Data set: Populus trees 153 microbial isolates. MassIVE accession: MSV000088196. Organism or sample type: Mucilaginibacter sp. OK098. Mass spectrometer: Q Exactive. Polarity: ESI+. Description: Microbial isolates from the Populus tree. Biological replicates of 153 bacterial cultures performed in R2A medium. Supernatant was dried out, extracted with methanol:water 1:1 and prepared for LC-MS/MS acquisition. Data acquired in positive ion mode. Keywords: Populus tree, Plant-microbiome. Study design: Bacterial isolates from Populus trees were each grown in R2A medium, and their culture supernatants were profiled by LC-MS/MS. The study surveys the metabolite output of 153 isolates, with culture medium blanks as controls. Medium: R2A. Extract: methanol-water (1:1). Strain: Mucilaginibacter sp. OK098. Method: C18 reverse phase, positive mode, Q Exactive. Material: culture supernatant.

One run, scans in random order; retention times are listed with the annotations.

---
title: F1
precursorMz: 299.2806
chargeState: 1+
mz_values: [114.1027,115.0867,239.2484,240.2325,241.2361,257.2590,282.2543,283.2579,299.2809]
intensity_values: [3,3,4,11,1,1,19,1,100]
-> Likely formula C16H34N4O ([M+H]+, ion C16H35N4O+). Class: Fatty Acyls. (p = 0.99). RT 318 s.
Annotated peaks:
- 114.1027 C5H12N3+ (C11H23NO lost)
- 115.0867 C5H11N2O+ (C11H24N2 lost)
- 239.2484 C15H31N2+ (CH4N2O lost)
- 240.2325 C15H30NO+ (CH5N3 lost)
- 257.2590 C15H33N2O+ (CH2N2 lost)
- 282.2543 C16H32N3O+ (NH3 lost)
- 299.2809 precursor
Chance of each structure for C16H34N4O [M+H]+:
- N-[4-(diaminomethylideneamino)butyl]undecanamide, CCCCCCCCCCC(=O)NCCCCNC(=N)N (in silico), p=0.07
- something else, p=0.93

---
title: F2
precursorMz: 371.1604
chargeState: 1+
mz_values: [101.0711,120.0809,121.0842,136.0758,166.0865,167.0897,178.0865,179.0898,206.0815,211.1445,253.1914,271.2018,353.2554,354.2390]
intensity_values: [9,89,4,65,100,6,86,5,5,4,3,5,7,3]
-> Likely formula C20H22N2O5 ([M+H]+, ion C20H23N2O5+). Class: Carboxylic acids and derivatives. (p = 1.00). RT 207 s.
Annotated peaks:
- 101.0711 C4H9N2O+
- 120.0809 C8H10N+
- 136.0758 C8H10NO+
- 166.0865 C9H12NO2+
- 178.0865 C10H12NO2+ (C10H11NO3 lost)
- 206.0815 C11H12NO3+ (C9H11NO2 lost)
Chance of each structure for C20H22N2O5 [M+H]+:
- CC(=O)NC(Cc1ccc(O)cc1)C(=O)NC(Cc1ccccc1)C(=O)O (in silico), p=0.17
- CC(=O)NC(Cc1ccccc1)C(=O)NC(Cc1ccc(O)cc1)C(=O)O, p=0.04
- something else, p=0.79

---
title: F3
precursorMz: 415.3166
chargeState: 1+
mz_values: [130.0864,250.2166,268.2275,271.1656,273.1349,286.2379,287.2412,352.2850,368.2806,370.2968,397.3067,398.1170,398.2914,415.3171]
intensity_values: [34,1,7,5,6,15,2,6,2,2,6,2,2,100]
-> Likely formula C22H42N2O5 ([M+H]+, ion C22H43N2O5+). (p = 0.81). RT 241 s.
Annotated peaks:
- 130.0864 C6H12NO2+
- 268.2275 C16H30NO2+ (C6H13NO3 lost)
- 271.1656 C13H23N2O4+ (C9H20O lost)
- 286.2379 C16H32NO3+ (C6H11NO2 lost)
- 352.2850 C21H38NO3+ (CH5NO2 lost)
- 368.2806 C21H38NO4+ (CH5NO lost)
- 370.2968 C21H40NO4+ (CH3NO lost)
- 397.3067 C22H41N2O4+ (H2O lost)
- 398.2914 C22H40NO5+ (NH3 lost)
- 415.3171 precursor

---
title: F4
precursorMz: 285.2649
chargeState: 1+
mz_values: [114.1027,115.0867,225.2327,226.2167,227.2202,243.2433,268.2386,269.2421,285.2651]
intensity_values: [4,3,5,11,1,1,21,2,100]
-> Likely formula C15H32N4O ([M+H]+, ion C15H33N4O+). (p = 0.97). RT 283 s.
Annotated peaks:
- 114.1027 C5H12N3+ (C10H21NO lost)
- 115.0867 C5H11N2O+ (C10H22N2 lost)
- 225.2327 C14H29N2+ (CH4N2O lost)
- 226.2167 C14H28NO+ (CH5N3 lost)
- 243.2433 C14H31N2O+ (CH2N2 lost)
- 268.2386 C15H30N3O+ (NH3 lost)
- 285.2651 precursor

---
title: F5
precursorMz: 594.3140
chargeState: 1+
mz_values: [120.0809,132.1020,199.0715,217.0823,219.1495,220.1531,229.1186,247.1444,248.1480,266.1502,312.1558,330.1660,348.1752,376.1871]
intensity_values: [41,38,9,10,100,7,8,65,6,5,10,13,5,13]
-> Likely formula C28H43N5O9 ([M+H]+, ion C28H44N5O9+). (p = 1.00). RT 211 s.
Annotated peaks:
- 120.0809 C8H10N+
- 132.1020 C6H14NO2+
- 199.0715 C8H11N2O4+
- 217.0823 C8H13N2O5+
- 219.1495 C13H19N2O+
- 229.1186 C10H17N2O4+
- 247.1444 C14H19N2O2+
- 266.1502 C13H20N3O3+
- 312.1558 C14H22N3O5+
- 330.1660 C14H24N3O6+
- 376.1871 C19H26N3O5+

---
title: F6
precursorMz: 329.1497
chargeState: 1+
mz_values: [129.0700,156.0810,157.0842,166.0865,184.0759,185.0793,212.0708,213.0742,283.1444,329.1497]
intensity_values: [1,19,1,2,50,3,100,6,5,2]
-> Formula C18H20N2O4 ([M+H]+), rings plus double bonds: 10. No structure assigned. RT 304 s.
Annotated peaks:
- 156.0810 C11H10N+ (C7H11NO4 lost)
- 184.0759 C12H10NO+ (C6H11NO3 lost)
- 212.0708 C13H10NO2+ (C5H11NO2 lost)
- 283.1444 C17H19N2O2+ (CH2O2 lost)
- 329.1497 precursor

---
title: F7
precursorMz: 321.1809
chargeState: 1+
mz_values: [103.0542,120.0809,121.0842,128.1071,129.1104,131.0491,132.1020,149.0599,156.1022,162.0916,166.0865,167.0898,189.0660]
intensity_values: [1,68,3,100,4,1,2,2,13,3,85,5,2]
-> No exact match. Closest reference: Valylphenylalanine, CC(C)C(N)C(=O)NC(Cc1ccccc1)C(=O)O ([M+H]+ 265.1547), shifted by +56.0262 (+C3H4O). (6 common, 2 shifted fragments) Formula C17H24N2O4, [M+H]+. The formula is firmer than the structure. RT 233 s.
Annotated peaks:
- 103.0542 C8H7+
- 120.0809 C8H10N+
- 128.1071 C7H14NO+ (C10H11NO3 lost)
- 131.0491 C9H7O+ (C8H18N2O3 lost)
- 149.0599 C9H9O2+ (C8H16N2O2 lost)
- 166.0865 C9H12NO2+ (C8H13NO2 lost)

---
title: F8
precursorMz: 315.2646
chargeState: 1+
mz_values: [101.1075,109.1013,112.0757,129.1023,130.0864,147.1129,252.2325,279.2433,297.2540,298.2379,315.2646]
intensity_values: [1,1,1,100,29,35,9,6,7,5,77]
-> Likely formula C17H34N2O3 ([M+H]+, ion C17H35N2O3+). (p = 0.98). RT 288 s.
Annotated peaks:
- 129.1023 C6H13N2O+ (C11H22O2 lost)
- 130.0864 C6H12NO2+ (C11H23NO lost)
- 147.1129 C6H15N2O2+ (C11H20O lost)
- 252.2325 C16H30NO+ (CH5NO2 lost)
- 279.2433 C17H31N2O+ (2 H2O lost)
- 297.2540 C17H33N2O2+ (H2O lost)
- 298.2379 C17H32NO3+ (NH3 lost)
- 315.2646 precursor

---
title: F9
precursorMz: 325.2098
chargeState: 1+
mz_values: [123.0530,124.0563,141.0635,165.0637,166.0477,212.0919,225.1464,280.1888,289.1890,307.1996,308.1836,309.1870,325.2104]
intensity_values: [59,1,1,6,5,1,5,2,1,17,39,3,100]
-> Likely formula C15H30N2O4 ([M+Na]+, ion C15H30N2NaO4+). (p = 0.99). RT 239 s.
Annotated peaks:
- 123.0530 C4H8N2NaO+
- 165.0637 C6H10N2NaO2+ (C9H20O2 lost)
- 166.0477 C6H9NNaO3+ (C9H21NO lost)
- 225.1464 C11H22NaO3+ (C4H8N2O lost)
- 307.1996 C15H28N2NaO3+ (H2O lost)
- 308.1836 C15H27NNaO4+ (NH3 lost)
- 325.2104 precursor
Chance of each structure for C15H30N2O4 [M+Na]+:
- CCCCCCCCC(O)CC(=O)NC(CCN)C(=O)O (in silico), p=0.22
- something else, p=0.78

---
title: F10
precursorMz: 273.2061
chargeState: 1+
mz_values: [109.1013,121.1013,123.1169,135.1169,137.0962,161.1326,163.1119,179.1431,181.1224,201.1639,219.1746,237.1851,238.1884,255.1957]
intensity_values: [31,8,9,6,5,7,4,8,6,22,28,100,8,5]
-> Likely formula C15H28O4 ([M+H]+, ion C15H29O4+). (p = 0.94). RT 279 s.
Annotated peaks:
- 109.1013 C8H13+ (C7H16O4 lost)
- 121.1013 C9H13+ (C6H16O4 lost)
- 123.1169 C9H15+ (C6H14O4 lost)
- 135.1169 C10H15+ (C5H14O4 lost)
- 137.0962 C9H13O+ (C6H16O3 lost)
- 161.1326 C12H17+ (C3H12O4 lost)
- 179.1431 C12H19O+ (C3H10O3 lost)
- 201.1639 C15H21+ (H8O4 lost)
- 219.1746 C15H23O+ (3 H2O lost)
- 237.1851 C15H25O2+ (2 H2O lost)
- 255.1957 C15H27O3+ (H2O lost)

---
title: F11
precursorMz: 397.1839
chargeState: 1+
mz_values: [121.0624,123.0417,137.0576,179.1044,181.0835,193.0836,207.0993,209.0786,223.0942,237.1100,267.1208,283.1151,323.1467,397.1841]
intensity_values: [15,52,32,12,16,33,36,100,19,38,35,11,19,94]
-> Likely formula C18H30O8 ([M+Na]+, ion C18H30NaO8+). (p = 0.95). RT 637 s.
Annotated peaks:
- 121.0624 C6H10NaO+
- 123.0417 C5H8NaO2+
- 137.0576 C6H10NaO2+
- 179.1044 C9H16NaO2+
- 181.0835 C8H14NaO3+
- 193.0836 C9H14NaO3+
- 207.0993 C10H16NaO3+ (C8H14O5 lost)
- 209.0786 C9H14NaO4+ (C9H16O4 lost)
- 223.0942 C10H16NaO4+ (C8H14O4 lost)
- 237.1100 C11H18NaO4+ (C7H12O4 lost)
- 267.1208 C12H20NaO5+ (C6H10O3 lost)
- 283.1151 C12H20NaO6+ (C6H10O2 lost)
- 323.1467 C15H24NaO6+ (C3H6O2 lost)
- 397.1841 precursor

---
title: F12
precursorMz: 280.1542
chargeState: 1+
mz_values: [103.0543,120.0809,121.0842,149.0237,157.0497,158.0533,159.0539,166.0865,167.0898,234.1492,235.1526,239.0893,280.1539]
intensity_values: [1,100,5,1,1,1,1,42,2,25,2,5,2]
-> The ion is C15H22NO4+. Class: Carboxylic acids and derivatives. (p = 1.00). RT 258 s.
Annotated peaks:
- 120.0809 C8H10N+ (C7H12O4 lost)
- 166.0865 C9H12NO2+ (C6H10O2 lost)
- 234.1492 C14H20NO2+ (CH2O2 lost)
- 280.1539 precursor

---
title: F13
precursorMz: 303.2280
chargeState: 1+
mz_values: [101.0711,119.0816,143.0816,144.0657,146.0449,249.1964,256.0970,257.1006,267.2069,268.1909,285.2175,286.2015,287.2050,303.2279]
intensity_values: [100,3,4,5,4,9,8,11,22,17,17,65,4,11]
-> Likely formula C15H30N2O4 ([M+H]+, ion C15H31N2O4+). (p = 0.99). RT 249 s.
Annotated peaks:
- 101.0711 C4H9N2O+
- 143.0816 C6H11N2O2+ (C9H20O2 lost)
- 144.0657 C6H10NO3+ (C9H21NO lost)
- 249.1964 C15H25N2O+ (3 H2O lost)
- 267.2069 C15H27N2O2+ (2 H2O lost)
- 268.1909 C15H26NO3+ (H2O + NH3 lost)
- 285.2175 C15H29N2O3+ (H2O lost)
- 286.2015 C15H28NO4+ (NH3 lost)
- 303.2279 precursor
Chance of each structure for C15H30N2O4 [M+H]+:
- CCCCCCCCC(O)CC(=O)NC(CCN)C(=O)O (in silico), p=0.17
- something else, p=0.83

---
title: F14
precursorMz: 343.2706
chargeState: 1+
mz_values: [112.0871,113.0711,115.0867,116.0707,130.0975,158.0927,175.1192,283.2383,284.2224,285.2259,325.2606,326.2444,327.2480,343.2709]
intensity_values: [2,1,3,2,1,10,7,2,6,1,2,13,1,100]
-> Likely formula C17H34N4O3 ([M+H]+, ion C17H35N4O3+). (p = 0.99). RT 294 s.
Annotated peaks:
- 112.0871 C5H10N3+
- 113.0711 C5H9N2O+
- 115.0867 C5H11N2O+
- 116.0707 C5H10NO2+
- 130.0975 C5H12N3O+
- 158.0927 C6H12N3O2+ (C11H23NO lost)
- 175.1192 C6H15N4O2+ (C11H20O lost)
- 283.2383 C16H31N2O2+ (CH4N2O lost)
- 284.2224 C16H30NO3+ (CH5N3 lost)
- 325.2606 C17H33N4O2+ (H2O lost)
- 326.2444 C17H32N3O3+ (NH3 lost)
- 343.2709 precursor

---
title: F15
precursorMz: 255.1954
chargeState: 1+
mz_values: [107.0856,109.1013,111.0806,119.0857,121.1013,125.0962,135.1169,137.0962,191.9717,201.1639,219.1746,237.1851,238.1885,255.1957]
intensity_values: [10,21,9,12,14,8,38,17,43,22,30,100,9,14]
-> Likely formula C15H26O3 ([M+H]+, ion C15H27O3+). (p = 0.98). RT 302 s.
Annotated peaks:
- 107.0856 C8H11+ (C7H16O3 lost)
- 109.1013 C8H13+ (C7H14O3 lost)
- 111.0806 C7H11O+ (C8H16O2 lost)
- 119.0857 C9H11+ (C6H16O3 lost)
- 121.1013 C9H13+ (C6H14O3 lost)
- 125.0962 C8H13O+ (C7H14O2 lost)
- 135.1169 C10H15+ (C5H12O3 lost)
- 137.0962 C9H13O+ (C6H14O2 lost)
- 201.1639 C15H21+ (3 H2O lost)
- 219.1746 C15H23O+ (2 H2O lost)
- 237.1851 C15H25O2+ (H2O lost)
- 255.1957 precursor

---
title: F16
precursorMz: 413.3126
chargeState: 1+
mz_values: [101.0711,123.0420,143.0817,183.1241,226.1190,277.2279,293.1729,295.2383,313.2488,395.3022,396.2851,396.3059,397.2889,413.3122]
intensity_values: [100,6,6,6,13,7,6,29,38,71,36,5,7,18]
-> The ion is C21H41N4O4+. Class: Polypeptides. (p = 0.98). RT 292 s.
Annotated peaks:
- 101.0711 C4H9N2O+
- 143.0817 C6H11N2O2+
- 183.1241 C8H15N4O+
- 226.1190 C10H16N3O3+ (C11H25NO lost)
- 277.2279 C17H29N2O+ (C4H12N2O3 lost)
- 295.2383 C17H31N2O2+ (C4H10N2O2 lost)
- 313.2488 C17H33N2O3+ (C4H8N2O lost)
- 395.3022 C21H39N4O3+ (H2O lost)
- 396.2851 C21H38N3O4+ (NH3 lost)
- 413.3122 precursor

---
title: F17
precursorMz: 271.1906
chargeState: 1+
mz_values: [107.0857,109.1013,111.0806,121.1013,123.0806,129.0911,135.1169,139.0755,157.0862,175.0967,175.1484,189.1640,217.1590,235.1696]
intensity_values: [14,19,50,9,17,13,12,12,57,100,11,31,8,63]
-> Likely formula C15H26O4 ([M+H]+, ion C15H27O4+). (p = 0.91). RT 290 s.
Annotated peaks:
- 107.0857 C8H11+ (C7H16O4 lost)
- 109.1013 C8H13+ (C7H14O4 lost)
- 111.0806 C7H11O+ (C8H16O3 lost)
- 121.1013 C9H13+ (C6H14O4 lost)
- 123.0806 C8H11O+ (C7H16O3 lost)
- 129.0911 C7H13O2+ (C8H14O2 lost)
- 135.1169 C10H15+ (C5H12O4 lost)
- 139.0755 C8H11O2+ (C7H16O2 lost)
- 157.0862 C8H13O3+ (C7H14O lost)
- 175.0967 C8H15O4+ (C7H12 lost)
- 175.1484 C13H19+ (C2H8O4 lost)
- 189.1640 C14H21+ (CH6O4 lost)
- 217.1590 C15H21O+ (3 H2O lost)
- 235.1696 C15H23O2+ (2 H2O lost)

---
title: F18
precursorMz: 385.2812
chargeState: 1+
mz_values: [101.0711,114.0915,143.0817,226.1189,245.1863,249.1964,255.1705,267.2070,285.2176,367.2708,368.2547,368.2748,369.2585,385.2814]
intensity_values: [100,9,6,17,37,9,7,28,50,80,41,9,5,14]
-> The ion is C19H37N4O4+. Class: Polypeptides. (p = 1.00). RT 237 s.
Annotated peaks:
- 101.0711 C4H9N2O+
- 114.0915 C6H12NO+
- 143.0817 C6H11N2O2+
- 226.1189 C10H16N3O3+ (C9H21NO lost)
- 245.1863 C12H25N2O3+ (C7H12N2O lost)
- 249.1964 C15H25N2O+ (C4H12N2O3 lost)
- 255.1705 C13H23N2O3+ (C6H14N2O lost)
- 267.2070 C15H27N2O2+ (C4H10N2O2 lost)
- 285.2176 C15H29N2O3+ (C4H8N2O lost)
- 367.2708 C19H35N4O3+ (H2O lost)
- 368.2547 C19H34N3O4+ (NH3 lost)
- 385.2814 precursor

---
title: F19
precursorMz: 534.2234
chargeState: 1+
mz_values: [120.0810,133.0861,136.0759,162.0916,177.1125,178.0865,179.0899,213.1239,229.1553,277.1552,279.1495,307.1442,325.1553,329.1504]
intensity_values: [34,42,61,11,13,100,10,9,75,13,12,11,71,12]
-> Likely formula C29H31N3O7 ([M+H]+, ion C29H32N3O7+). (p = 0.98). RT 229 s.
Annotated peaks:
- 120.0810 C8H10N+
- 136.0759 C8H10NO+
- 162.0916 C10H12NO+
- 178.0865 C10H12NO2+
- 213.1239 C10H17N2O3+
- 229.1553 C11H21N2O3+
- 277.1552 C15H21N2O3+
- 279.1495 C18H19N2O+
- 307.1442 C19H19N2O2+
- 325.1553 C19H21N2O3+
- 329.1504 C18H21N2O4+

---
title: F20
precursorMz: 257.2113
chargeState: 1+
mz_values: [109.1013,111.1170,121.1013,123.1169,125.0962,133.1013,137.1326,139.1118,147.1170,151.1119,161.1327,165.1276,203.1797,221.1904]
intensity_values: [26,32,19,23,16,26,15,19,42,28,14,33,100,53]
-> Likely formula C15H28O3 ([M+H]+, ion C15H29O3+). (p = 0.90). RT 287 s.
Annotated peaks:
- 109.1013 C8H13+ (C7H16O3 lost)
- 111.1170 C8H15+ (C7H14O3 lost)
- 121.1013 C9H13+ (C6H16O3 lost)
- 123.1169 C9H15+ (C6H14O3 lost)
- 125.0962 C8H13O+ (C7H16O2 lost)
- 133.1013 C10H13+ (C5H16O3 lost)
- 137.1326 C10H17+ (C5H12O3 lost)
- 139.1118 C9H15O+ (C6H14O2 lost)
- 161.1327 C12H17+ (C3H12O3 lost)
- 203.1797 C15H23+ (3 H2O lost)
- 221.1904 C15H25O+ (2 H2O lost)

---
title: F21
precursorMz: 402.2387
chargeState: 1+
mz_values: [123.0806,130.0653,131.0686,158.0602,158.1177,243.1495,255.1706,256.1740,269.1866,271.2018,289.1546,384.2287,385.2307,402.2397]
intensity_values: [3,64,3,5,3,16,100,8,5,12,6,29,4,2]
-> Likely formula C22H31N3O4 ([M+H]+, ion C22H32N3O4+). (p = 0.95). RT 339 s.
Annotated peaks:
- 130.0653 C9H8N+
- 158.0602 C10H8NO+
- 243.1495 C15H19N2O+ (C7H13NO3 lost)
- 255.1706 C13H23N2O3+ (C9H9NO lost)
- 269.1866 C14H25N2O3+ (C8H7NO lost)
- 271.2018 C14H27N2O3+ (C8H5NO lost)
- 289.1546 C16H21N2O3+ (C6H11NO lost)
- 384.2287 C22H30N3O3+ (H2O lost)
- 402.2397 precursor

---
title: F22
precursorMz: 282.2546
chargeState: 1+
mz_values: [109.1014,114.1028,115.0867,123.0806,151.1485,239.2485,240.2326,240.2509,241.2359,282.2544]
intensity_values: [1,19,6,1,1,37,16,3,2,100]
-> The ion is C16H32N3O+. This ion alone may not settle the call. (p = 0.92). RT 309 s.
Annotated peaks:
- 114.1028 C5H12N3+ (C11H20O lost)
- 115.0867 C5H11N2O+ (C11H21N lost)
- 239.2485 C15H31N2+ (HNCO lost)
- 240.2326 C15H30NO+ (CH2N2 lost)
- 282.2544 precursor

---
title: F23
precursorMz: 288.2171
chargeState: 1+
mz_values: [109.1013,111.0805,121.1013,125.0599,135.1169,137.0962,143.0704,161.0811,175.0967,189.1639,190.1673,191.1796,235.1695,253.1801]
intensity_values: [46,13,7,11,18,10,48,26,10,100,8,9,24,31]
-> The ion is C15H30NO4+. (p = 1.00). RT 289 s.
Annotated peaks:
- 109.1013 C8H13+ (C7H17NO4 lost)
- 111.0805 C7H11O+ (C8H19NO3 lost)
- 121.1013 C9H13+ (C6H17NO4 lost)
- 125.0599 C7H9O2+ (C8H21NO2 lost)
- 135.1169 C10H15+ (C5H15NO4 lost)
- 137.0962 C9H13O+ (C6H17NO3 lost)
- 143.0704 C7H11O3+ (C8H19NO lost)
- 161.0811 C7H13O4+ (C8H17N lost)
- 175.0967 C8H15O4+ (C7H15N lost)
- 189.1639 C14H21+ (CH9NO4 lost)
- 191.1796 C14H23+ (CH7NO4 lost)
- 235.1695 C15H23O2+ (2 H2O + NH3 lost)
- 253.1801 C15H25O3+ (H2O + NH3 lost)

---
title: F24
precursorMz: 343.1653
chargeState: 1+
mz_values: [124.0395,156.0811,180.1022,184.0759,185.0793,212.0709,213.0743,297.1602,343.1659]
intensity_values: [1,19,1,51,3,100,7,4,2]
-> Formula C19H22N2O4 ([M+H]+), rings plus double bonds: 10. No structure assigned. RT 327 s.
Annotated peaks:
- 156.0811 C11H10N+ (C8H13NO4 lost)
- 184.0759 C12H10NO+ (C7H13NO3 lost)
- 212.0709 C13H10NO2+ (C6H13NO2 lost)
- 343.1659 precursor

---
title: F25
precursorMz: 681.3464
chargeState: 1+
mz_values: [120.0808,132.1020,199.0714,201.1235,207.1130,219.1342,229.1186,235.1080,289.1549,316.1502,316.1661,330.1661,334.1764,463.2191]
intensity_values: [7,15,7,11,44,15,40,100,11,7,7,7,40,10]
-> Likely formula C31H48N6O11 ([M+H]+, ion C31H49N6O11+). (p = 1.00). RT 219 s.
Annotated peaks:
- 120.0808 C8H10N+
- 132.1020 C6H14NO2+
- 199.0714 C8H11N2O4+
- 201.1235 C9H17N2O3+
- 207.1130 C11H15N2O2+
- 219.1342 C9H19N2O4+
- 229.1186 C10H17N2O4+
- 235.1080 C12H15N2O3+
- 289.1549 C16H21N2O3+
- 316.1502 C13H22N3O6+
- 316.1661 C17H22N3O3+
- 330.1661 C14H24N3O6+
- 334.1764 C17H24N3O4+

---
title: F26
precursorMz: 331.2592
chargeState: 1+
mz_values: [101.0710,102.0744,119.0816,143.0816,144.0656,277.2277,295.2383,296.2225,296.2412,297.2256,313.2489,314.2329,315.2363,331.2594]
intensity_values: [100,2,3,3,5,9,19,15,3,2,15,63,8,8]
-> Likely formula C17H34N2O4 ([M+H]+, ion C17H35N2O4+). (p = 1.00). RT 297 s.
Annotated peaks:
- 101.0710 C4H9N2O+
- 144.0656 C6H10NO3+ (C11H25NO lost)
- 277.2277 C17H29N2O+ (3 H2O lost)
- 295.2383 C17H31N2O2+ (2 H2O lost)
- 296.2225 C17H30NO3+ (H2O + NH3 lost)
- 313.2489 C17H33N2O3+ (H2O lost)
- 314.2329 C17H32NO4+ (NH3 lost)
- 331.2594 precursor
Chance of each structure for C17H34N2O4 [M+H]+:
- CCCCCCCCCCC(O)CC(=O)NC(CCN)C(=O)O (in silico), p=0.17
- something else, p=0.83

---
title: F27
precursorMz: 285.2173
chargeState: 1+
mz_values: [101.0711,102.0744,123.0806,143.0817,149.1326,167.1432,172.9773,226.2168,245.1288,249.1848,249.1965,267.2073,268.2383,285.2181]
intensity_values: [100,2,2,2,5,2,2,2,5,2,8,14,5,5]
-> Likely formula C15H28N2O3 ([M+H]+, ion C15H29N2O3+). (p = 0.76). RT 291 s.
Annotated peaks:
- 101.0711 C4H9N2O+ (C11H20O2 lost)
- 149.1326 C11H17+ (C4H12N2O3 lost)
- 249.1965 C15H25N2O+ (2 H2O lost)
- 267.2073 C15H27N2O2+ (H2O lost)
- 285.2181 precursor

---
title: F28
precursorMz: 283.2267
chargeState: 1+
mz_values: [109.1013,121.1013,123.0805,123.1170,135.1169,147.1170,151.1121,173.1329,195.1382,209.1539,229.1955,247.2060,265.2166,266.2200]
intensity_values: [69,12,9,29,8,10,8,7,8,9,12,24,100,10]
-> The ion is C17H31O3+. (p = 0.99). RT 340 s.
Annotated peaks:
- 109.1013 C8H13+ (C9H18O3 lost)
- 121.1013 C9H13+ (C8H18O3 lost)
- 123.0805 C8H11O+ (C9H20O2 lost)
- 123.1170 C9H15+ (C8H16O3 lost)
- 135.1169 C10H15+ (C7H16O3 lost)
- 147.1170 C11H15+ (C6H16O3 lost)
- 151.1121 C10H15O+ (C7H16O2 lost)
- 195.1382 C12H19O2+ (C5H12O lost)
- 209.1539 C13H21O2+ (C4H10O lost)
- 229.1955 C17H25+ (3 H2O lost)
- 247.2060 C17H27O+ (2 H2O lost)
- 265.2166 C17H29O2+ (H2O lost)

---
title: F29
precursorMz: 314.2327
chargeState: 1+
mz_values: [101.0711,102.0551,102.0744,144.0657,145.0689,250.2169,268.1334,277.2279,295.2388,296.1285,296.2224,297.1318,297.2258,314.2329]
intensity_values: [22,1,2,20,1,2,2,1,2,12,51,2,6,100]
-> The ion is C17H32NO4+. This ion alone may not settle the call. (p = 0.97). RT 296 s.
Annotated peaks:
- 144.0657 C6H10NO3+ (C11H22O lost)
- 250.2169 C16H28NO+ (CH2O2 + H2O lost)
- 296.2224 C17H30NO3+ (H2O lost)
- 314.2329 precursor

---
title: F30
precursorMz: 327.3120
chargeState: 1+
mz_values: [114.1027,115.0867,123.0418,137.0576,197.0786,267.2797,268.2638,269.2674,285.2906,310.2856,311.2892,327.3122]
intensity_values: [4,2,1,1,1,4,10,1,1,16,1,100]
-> Likely formula C18H38N4O ([M+H]+, ion C18H39N4O+). (p = 0.94). RT 362 s.
Annotated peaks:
- 114.1027 C5H12N3+
- 115.0867 C5H11N2O+
- 267.2797 C17H35N2+ (CH4N2O lost)
- 268.2638 C17H34NO+ (CH5N3 lost)
- 285.2906 C17H37N2O+ (CH2N2 lost)
- 310.2856 C18H36N3O+ (NH3 lost)
- 327.3122 precursor
Chance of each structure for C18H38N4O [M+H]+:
- N-[4-(diaminomethylideneamino)butyl]tridecanamide, CCCCCCCCCCCCC(=O)NCCCCNC(=N)N (in silico), p=0.11
- something else, p=0.89

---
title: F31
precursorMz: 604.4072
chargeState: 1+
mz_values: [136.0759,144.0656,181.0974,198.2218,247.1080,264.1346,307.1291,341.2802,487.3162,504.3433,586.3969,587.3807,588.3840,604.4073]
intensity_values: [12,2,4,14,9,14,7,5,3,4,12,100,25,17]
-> The ion is C32H54N5O6+. (p = 0.96). RT 335 s.
Annotated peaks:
- 136.0759 C8H10NO+
- 181.0974 C9H13N2O2+
- 198.2218 C13H28N+
- 247.1080 C13H15N2O3+
- 264.1346 C13H18N3O3+
- 307.1291 C15H19N2O5+
- 341.2802 C19H37N2O3+
- 586.3969 C32H52N5O5+ (H2O lost)
- 587.3807 C32H51N4O6+ (NH3 lost)
- 604.4073 precursor

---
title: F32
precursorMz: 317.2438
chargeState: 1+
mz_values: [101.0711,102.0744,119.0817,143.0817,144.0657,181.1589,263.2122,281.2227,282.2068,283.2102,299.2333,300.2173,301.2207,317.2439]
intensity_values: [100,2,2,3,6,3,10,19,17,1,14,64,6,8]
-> Likely formula C16H32N2O4 ([M+H]+, ion C16H33N2O4+). (p = 1.00). RT 277 s.
Annotated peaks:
- 101.0711 C4H9N2O+
- 144.0657 C6H10NO3+ (C10H23NO lost)
- 263.2122 C16H27N2O+ (3 H2O lost)
- 281.2227 C16H29N2O2+ (2 H2O lost)
- 282.2068 C16H28NO3+ (H2O + NH3 lost)
- 299.2333 C16H31N2O3+ (H2O lost)
- 300.2173 C16H30NO4+ (NH3 lost)
- 317.2439 precursor
Chance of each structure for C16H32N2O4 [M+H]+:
- CCCCCCCCCC(O)CC(=O)NC(CCN)C(=O)O (in silico), p=0.17
- something else, p=0.83
